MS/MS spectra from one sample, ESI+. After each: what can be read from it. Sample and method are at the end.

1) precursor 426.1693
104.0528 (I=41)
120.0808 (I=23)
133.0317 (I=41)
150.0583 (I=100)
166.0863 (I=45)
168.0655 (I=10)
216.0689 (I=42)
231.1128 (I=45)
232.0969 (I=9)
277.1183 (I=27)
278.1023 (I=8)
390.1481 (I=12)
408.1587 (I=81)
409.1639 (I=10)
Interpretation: C19H28N3O6S+; most likely C19H27N3O6S as [M+H]+. No structure assigned. Likely class: Carboxylic acids and derivatives. It comes off at 2.7 min.
Ranked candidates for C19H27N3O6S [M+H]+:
0.21 CSCCC(NC(=O)CCC(N)C(=O)NC(Cc1ccccc1)C(=O)O)C(=O)O (in silico)
0.79 other
Peaks:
408.1587 = C19H26N3O5S+ loss of H2O
390.1481 = C19H24N3O4S+ loss of 2 H2O
278.1023 = C14H16NO5+ loss of C5H12N2OS
277.1183 = C14H17N2O4+ loss of C5H11NO2S
232.0969 = C13H14NO3+ loss of C6H14N2O3S
231.1128 = C13H15N2O2+ loss of C6H13NO4S
216.0689 = C9H14NO3S+
168.0655 = C8H10NO3+
166.0863 = C9H12NO2+
150.0583 = C5H12NO2S+
133.0317 = C5H9O2S+
120.0808 = C8H10N+
104.0528 = C4H10NS+

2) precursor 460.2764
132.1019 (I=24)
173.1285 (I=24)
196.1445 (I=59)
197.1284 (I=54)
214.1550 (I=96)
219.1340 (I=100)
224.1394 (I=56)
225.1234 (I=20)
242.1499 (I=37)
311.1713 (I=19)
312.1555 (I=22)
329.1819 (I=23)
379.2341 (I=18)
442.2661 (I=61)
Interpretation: C20H38N5O7+; most likely C20H37N5O7 as [M+H]+. No structure assigned. It comes off at 2.6 min.
Ranked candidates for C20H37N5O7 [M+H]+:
0.05 CC(C)CC(NC(=O)C(CO)NC(=O)C(CC(C)C)NC(=O)C(N)CCC(N)=O)C(=O)O (in silico)
0.04 CCC(C)C(NC(=O)C(N)CCC(N)=O)C(=O)NC(CO)C(=O)NC(CC(C)C)C(=O)O (in silico)
0.04 CCC(C)C(NC(=O)C(CO)NC(=O)C(NC(=O)C(N)CCC(N)=O)C(C)CC)C(=O)O (in silico)
0.03 CCC(C)C(NC(=O)C(CO)NC(=O)C(CC(C)C)NC(=O)C(N)CCC(N)=O)C(=O)O (in silico)
0.84 other
Peaks:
442.2661 = C20H36N5O6+ loss of H2O
379.2341 = C19H31N4O4+ loss of CH7NO3
329.1819 = C14H25N4O5+ loss of C6H13NO2
312.1555 = C14H22N3O5+ loss of C6H16N2O2
311.1713 = C14H23N4O4+ loss of C6H15NO3
242.1499 = C11H20N3O3+
225.1234 = C11H17N2O3+
224.1394 = C11H18N3O2+
219.1340 = C9H19N2O4+
214.1550 = C10H20N3O2+
197.1284 = C10H17N2O2+
196.1445 = C10H18N3O+
173.1285 = C8H17N2O2+
132.1019 = C6H14NO2+

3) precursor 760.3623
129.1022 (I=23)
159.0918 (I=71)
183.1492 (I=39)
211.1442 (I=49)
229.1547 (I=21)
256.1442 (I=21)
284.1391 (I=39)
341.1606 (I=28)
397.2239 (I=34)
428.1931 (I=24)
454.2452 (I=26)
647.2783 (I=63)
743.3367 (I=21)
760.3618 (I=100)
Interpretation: C34H50N9O11+; most likely C34H49N9O11 as [M+H]+. No structure assigned. Likely class: Polypeptides. It comes off at 2.7 min.
Peaks:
760.3618 = C34H50N9O11+ (precursor)
743.3367 = C34H47N8O11+ loss of NH3
647.2783 = C28H39N8O10+ loss of C6H11NO
284.1391 = C16H18N3O2+
256.1442 = C15H18N3O+
229.1547 = C11H21N2O3+
211.1442 = C11H19N2O2+
183.1492 = C10H19N2O+
159.0918 = C10H11N2+

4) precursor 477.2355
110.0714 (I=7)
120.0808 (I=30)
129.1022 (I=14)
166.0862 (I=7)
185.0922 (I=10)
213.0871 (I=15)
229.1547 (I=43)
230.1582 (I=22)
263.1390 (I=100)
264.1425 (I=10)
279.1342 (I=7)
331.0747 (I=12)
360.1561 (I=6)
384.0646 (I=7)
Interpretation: Not annotated. It comes off at 2.7 min.

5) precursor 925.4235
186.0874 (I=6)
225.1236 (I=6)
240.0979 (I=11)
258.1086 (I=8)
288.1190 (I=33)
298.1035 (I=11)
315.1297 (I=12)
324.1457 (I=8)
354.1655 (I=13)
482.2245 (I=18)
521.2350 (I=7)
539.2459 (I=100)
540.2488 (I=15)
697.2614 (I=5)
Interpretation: No confident match or formula. It comes off at 2.7 min.

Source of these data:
Sample origin: Streptomyces sp.
Instrument: Q Exactive
Material: culture extract
Time: 14 days
Extract: methanol
Medium: ISP-2 agar
Method: C18 reversed phase, positive mode DDA, Q Exactive
Project: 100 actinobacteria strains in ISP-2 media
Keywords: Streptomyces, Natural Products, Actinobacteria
